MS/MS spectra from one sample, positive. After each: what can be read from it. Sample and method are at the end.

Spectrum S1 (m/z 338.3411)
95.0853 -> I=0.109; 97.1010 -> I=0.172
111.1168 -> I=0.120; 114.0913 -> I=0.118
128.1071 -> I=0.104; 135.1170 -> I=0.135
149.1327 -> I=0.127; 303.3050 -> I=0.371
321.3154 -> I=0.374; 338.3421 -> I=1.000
C22H43NO, seen as [M+H]+: FA 22:1 amide. Double-bond position and branching are not determined. Belongs to fatty acid amide. Retention 13.6 min.
Peak formulas, by exact mass: 338.3421: C22H44NO+ (precursor) | 321.3154: C22H41O+ (NH3 lost) | 303.3050: C22H39+ (H2O + NH3 lost) | 149.1327: C11H17+ (C11H27NO lost) | 135.1170: C10H15+ | 128.1071: C7H14NO+ | 114.0913: C6H12NO+ | 111.1168: C8H15+ | 97.1010: C7H13+

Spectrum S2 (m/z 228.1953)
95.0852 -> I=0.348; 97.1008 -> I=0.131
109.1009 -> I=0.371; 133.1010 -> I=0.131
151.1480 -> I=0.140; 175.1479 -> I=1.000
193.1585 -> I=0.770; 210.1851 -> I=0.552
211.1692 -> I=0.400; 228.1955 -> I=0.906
Composition C13H26NO2+; not identified further. Likely class: Fatty Acyls. Estimated probability 1.00. Retention 9.7 min.
Peak formulas, by exact mass: 228.1955: C13H26NO2+ (precursor) | 211.1692: C13H23O2+ (NH3 lost) | 210.1851: C13H24NO+ (H2O lost) | 193.1585: C13H21O+ (H2O + NH3 lost) | 175.1479: C13H19+ (2 H2O + NH3 lost) | 151.1480: C11H19+ (C2H7NO2 lost) | 133.1010: C10H13+ (C3H13NO2 lost) | 109.1009: C8H13+ (C5H13NO2 lost) | 97.1008: C7H13+ (C6H13NO2 lost) | 95.0852: C7H11+ (C6H15NO2 lost)

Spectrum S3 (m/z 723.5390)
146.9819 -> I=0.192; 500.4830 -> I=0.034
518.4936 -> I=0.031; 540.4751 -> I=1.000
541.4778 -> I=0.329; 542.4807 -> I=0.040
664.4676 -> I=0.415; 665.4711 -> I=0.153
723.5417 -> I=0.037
C39H77N2NaO6P+; most likely C39H77N2O6P as [M+Na]+. No structure assigned. Likely class: Sphingolipids. Estimated probability 0.99. Retention 16.0 min.
Peak formulas, by exact mass: 723.5417: C39H77N2NaO6P+ (precursor) | 664.4676: C36H68NNaO6P+ (C3H9N lost) | 146.9819: C2H5NaO4P+

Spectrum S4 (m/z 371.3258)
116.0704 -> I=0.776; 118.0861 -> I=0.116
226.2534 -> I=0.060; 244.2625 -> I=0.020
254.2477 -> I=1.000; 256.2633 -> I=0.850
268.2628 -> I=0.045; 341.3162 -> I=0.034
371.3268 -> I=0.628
Composition C21H43N2O3+; not identified further. Estimated probability 0.93. Retention 9.5 min.
Peak formulas, by exact mass: 371.3268: C21H43N2O3+ (precursor) | 268.2628: C17H34NO+ (C4H9NO2 lost) | 256.2633: C16H34NO+ (C5H9NO2 lost) | 254.2477: C16H32NO+ (C5H11NO2 lost) | 226.2534: C15H32N+ (C6H11NO3 lost) | 118.0861: C5H12NO2+ | 116.0704: C5H10NO2+

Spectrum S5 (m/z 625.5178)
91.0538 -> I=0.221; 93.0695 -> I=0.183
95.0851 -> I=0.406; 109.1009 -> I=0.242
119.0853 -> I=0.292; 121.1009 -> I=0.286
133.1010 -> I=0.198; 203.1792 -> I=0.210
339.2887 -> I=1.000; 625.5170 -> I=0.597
C41H69O4+; most likely C41H70O5 as [M+H-H2O]+. No structure assigned. Likely class: Glycerolipids. Estimated probability 0.98. Retention 15.1 min.
Peak formulas, by exact mass: 625.5170: C41H69O4+ (precursor) | 339.2887: C21H39O3+ | 203.1792: C15H23+ | 133.1010: C10H13+ | 121.1009: C9H13+ | 119.0853: C9H11+ | 109.1009: C8H13+ | 95.0851: C7H11+ | 93.0695: C7H9+ | 91.0538: C7H7+

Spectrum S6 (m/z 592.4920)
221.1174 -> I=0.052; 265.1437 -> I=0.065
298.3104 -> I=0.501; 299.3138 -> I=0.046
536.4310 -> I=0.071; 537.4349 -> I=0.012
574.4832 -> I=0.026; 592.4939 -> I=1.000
Formula only (level 4): C36H65NO5, [M+H]+. Retention 16.3 min.
Peak formulas, by exact mass: 592.4939: C36H66NO5+ (precursor) | 574.4832: C36H64NO4+ (H2O lost) | 536.4310: C32H58NO5+ (C4H8 lost) | 298.3104: C19H40NO+ | 265.1437: C15H21O4+ | 221.1174: C13H17O3+

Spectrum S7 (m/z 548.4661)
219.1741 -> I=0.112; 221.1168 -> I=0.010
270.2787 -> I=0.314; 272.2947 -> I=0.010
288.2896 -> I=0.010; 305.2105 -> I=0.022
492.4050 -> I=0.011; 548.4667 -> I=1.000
Level 4: C34H62NO4+. Retention 14.7 min.
Peak formulas, by exact mass: 548.4667: C34H62NO4+ (precursor) | 305.2105: C19H29O3+ | 270.2787: C17H36NO+ | 219.1741: C15H23O+

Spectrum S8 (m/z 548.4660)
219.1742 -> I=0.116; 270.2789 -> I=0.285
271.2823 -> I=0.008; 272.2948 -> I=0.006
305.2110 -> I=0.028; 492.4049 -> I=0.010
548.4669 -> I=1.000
Level 4: C34H62NO4+. Retention 15.2 min.
Peak formulas, by exact mass: 548.4669: C34H62NO4+ (precursor) | 305.2110: C19H29O3+ | 270.2789: C17H36NO+ | 219.1742: C15H23O+

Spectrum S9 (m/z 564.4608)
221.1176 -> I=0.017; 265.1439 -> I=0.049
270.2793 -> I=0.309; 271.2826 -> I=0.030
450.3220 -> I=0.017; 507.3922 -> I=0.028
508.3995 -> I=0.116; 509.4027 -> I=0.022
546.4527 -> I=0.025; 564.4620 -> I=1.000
Best formula C34H61NO5 as [M+H]+; not identified further. Retention 14.6 min.
Peak formulas, by exact mass: 564.4620: C34H62NO5+ (precursor) | 546.4527: C34H60NO4+ (H2O lost) | 508.3995: C30H54NO5+ (C4H8 lost) | 450.3220: C26H44NO5+ (C8H18 lost) | 270.2793: C17H36NO+ | 265.1439: C15H21O4+ | 221.1176: C13H17O3+

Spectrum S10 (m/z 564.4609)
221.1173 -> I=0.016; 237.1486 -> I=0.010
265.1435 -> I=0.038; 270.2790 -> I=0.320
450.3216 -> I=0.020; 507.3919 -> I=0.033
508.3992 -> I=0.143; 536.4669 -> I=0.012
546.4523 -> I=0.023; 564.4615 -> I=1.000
Ion C34H62NO5+; neutral C34H61NO5, RDBE 5; structure open. Retention 14.1 min.
Peak formulas, by exact mass: 564.4615: C34H62NO5+ (precursor) | 546.4523: C34H60NO4+ (H2O lost) | 508.3992: C30H54NO5+ (C4H8 lost) | 507.3919: C30H53NO5+• | 450.3216: C26H44NO5+ (C8H18 lost) | 270.2790: C17H36NO+ | 265.1435: C15H21O4+ | 221.1173: C13H17O3+

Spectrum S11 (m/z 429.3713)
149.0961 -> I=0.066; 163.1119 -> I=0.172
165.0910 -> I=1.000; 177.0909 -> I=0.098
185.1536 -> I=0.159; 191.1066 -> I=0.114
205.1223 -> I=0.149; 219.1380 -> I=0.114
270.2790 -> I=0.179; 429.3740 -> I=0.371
Composition C29H49O2+; not identified further. Likely class: Prenol lipids. Estimated probability 0.99. Retention 15.7 min.
Peak formulas, by exact mass: 429.3740: C29H49O2+ (precursor) | 219.1380: C14H19O2+ | 205.1223: C13H17O2+ | 191.1066: C12H15O2+ | 185.1536: C11H21O2+ | 177.0909: C11H13O2+ | 165.0910: C10H13O2+ | 163.1119: C11H15O+ | 149.0961: C10H13O+

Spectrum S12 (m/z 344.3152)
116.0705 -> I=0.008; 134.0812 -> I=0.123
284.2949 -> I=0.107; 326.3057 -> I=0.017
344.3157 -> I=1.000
Composition C20H42NO3+; not identified further. Estimated probability 0.99. Retention 10.9 min.
Peak formulas, by exact mass: 344.3157: C20H42NO3+ (precursor) | 326.3057: C20H40NO2+ (H2O lost) | 284.2949: C18H38NO+ (C2H4O2 lost) | 134.0812: C5H12NO3+ | 116.0705: C5H10NO2+

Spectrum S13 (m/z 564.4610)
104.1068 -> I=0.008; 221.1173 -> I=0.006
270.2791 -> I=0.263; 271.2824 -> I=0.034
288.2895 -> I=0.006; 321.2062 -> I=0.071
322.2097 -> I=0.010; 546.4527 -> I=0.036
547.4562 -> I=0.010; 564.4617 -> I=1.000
Ion C34H62NO5+; neutral C34H61NO5, RDBE 5; structure open. Retention 12.0 min.
Peak formulas, by exact mass: 564.4617: C34H62NO5+ (precursor) | 546.4527: C34H60NO4+ (H2O lost) | 321.2062: C19H29O4+ | 270.2791: C17H36NO+

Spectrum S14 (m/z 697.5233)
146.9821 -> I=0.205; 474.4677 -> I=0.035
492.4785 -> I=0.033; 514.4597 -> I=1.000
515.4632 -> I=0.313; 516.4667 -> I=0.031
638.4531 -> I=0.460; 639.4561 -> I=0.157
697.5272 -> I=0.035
[M+Na]+ of SM 32:1;O2, C37H75N2O6P. Estimated probability 0.95. Retention 15.7 min.
Peak formulas, by exact mass: 697.5272: C37H75N2NaO6P+ (precursor) | 638.4531: C34H66NNaO6P+ (C3H9N lost) | 146.9821: C2H5NaO4P+

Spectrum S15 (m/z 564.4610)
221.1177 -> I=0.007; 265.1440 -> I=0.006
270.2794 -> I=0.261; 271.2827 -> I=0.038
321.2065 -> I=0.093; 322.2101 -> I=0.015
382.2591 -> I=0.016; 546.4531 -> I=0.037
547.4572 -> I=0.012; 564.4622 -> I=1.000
C34H62NO5+ fits the precursor and fragments; [M+H]+ of C34H61NO5. Structure not assigned. Retention 12.5 min.
Peak formulas, by exact mass: 564.4622: C34H62NO5+ (precursor) | 546.4531: C34H60NO4+ (H2O lost) | 382.2591: C21H36NO5+ (C13H26 lost) | 321.2065: C19H29O4+ | 270.2794: C17H36NO+

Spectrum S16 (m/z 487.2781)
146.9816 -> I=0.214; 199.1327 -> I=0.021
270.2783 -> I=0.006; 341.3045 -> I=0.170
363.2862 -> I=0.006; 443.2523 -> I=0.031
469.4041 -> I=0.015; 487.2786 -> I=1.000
C23H45NaO7P+; most likely C23H45O7P as [M+Na]+. No structure assigned. Estimated probability 0.90. Retention 9.1 min.
Structure candidates for C23H45O7P [M+Na]+, most likely first: 19% CCCCCCCCCCCCCCCCCC(=O)OCC(O)COP1(=O)OCCO1 (in silico) | 81% none of these
Peak formulas, by exact mass: 487.2786: C23H45NaO7P+ (precursor) | 443.2523: C21H41NaO6P+ (C2H4O lost) | 341.3045: C21H41O3+ (C2H4NaO4P lost) | 199.1327: C11H19O3+ | 146.9816: C2H5NaO4P+

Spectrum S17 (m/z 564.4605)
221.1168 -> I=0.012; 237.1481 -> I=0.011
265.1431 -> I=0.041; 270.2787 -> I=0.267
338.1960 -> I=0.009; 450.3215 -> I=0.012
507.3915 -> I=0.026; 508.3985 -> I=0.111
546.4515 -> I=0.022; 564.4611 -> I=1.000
Best formula C34H61NO5 as [M+H]+; not identified further. Retention 14.8 min.
Peak formulas, by exact mass: 564.4611: C34H62NO5+ (precursor) | 546.4515: C34H60NO4+ (H2O lost) | 508.3985: C30H54NO5+ (C4H8 lost) | 450.3215: C26H44NO5+ (C8H18 lost) | 270.2787: C17H36NO+ | 265.1431: C15H21O4+ | 237.1481: C14H21O3+ | 221.1168: C13H17O3+

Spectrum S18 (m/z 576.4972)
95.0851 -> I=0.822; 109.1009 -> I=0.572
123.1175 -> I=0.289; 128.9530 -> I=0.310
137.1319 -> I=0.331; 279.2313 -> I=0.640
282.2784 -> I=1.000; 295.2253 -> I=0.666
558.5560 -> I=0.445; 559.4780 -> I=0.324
Composition C36H66NO4+; not identified further. Estimated probability 0.98. Retention 11.9 min.
Peak formulas, by exact mass: 295.2253: C18H31O3+ | 282.2784: C18H36NO+ | 279.2313: C18H31O2+ | 137.1319: C10H17+ | 123.1175: C9H15+ | 109.1009: C8H13+ | 95.0851: C7H11+

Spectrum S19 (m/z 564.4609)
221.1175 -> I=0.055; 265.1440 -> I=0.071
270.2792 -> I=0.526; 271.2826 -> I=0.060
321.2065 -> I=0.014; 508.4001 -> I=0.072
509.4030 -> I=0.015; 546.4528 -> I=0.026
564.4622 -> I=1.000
Formula C34H61NO5 ([M+H]+), rings plus double bonds: 5. No structure assigned. Retention 13.8 min.
Peak formulas, by exact mass: 564.4622: C34H62NO5+ (precursor) | 546.4528: C34H60NO4+ (H2O lost) | 508.4001: C30H54NO5+ (C4H8 lost) | 270.2792: C17H36NO+ | 265.1440: C15H21O4+ | 221.1175: C13H17O3+

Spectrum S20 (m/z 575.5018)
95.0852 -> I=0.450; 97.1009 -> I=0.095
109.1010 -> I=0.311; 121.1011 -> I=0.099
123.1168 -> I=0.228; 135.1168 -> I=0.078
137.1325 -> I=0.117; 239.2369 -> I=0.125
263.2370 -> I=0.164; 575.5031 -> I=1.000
Composition C37H67O4+; not identified further. Likely class: Glycerolipids. Estimated probability 0.99. Retention 15.0 min.
Peak formulas, by exact mass: 575.5031: C37H67O4+ (precursor) | 263.2370: C18H31O+ | 239.2369: C16H31O+ | 137.1325: C10H17+ | 135.1168: C10H15+ | 123.1168: C9H15+ | 121.1011: C9H13+ | 109.1010: C8H13+ | 97.1009: C7H13+ | 95.0852: C7H11+

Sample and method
Species: Homo sapiens
This injection: method: LC-MS positive mode, Orbitrap Velos, CSH column; material: plasma; extract: modified Folch chloroform/methanol
Dataset: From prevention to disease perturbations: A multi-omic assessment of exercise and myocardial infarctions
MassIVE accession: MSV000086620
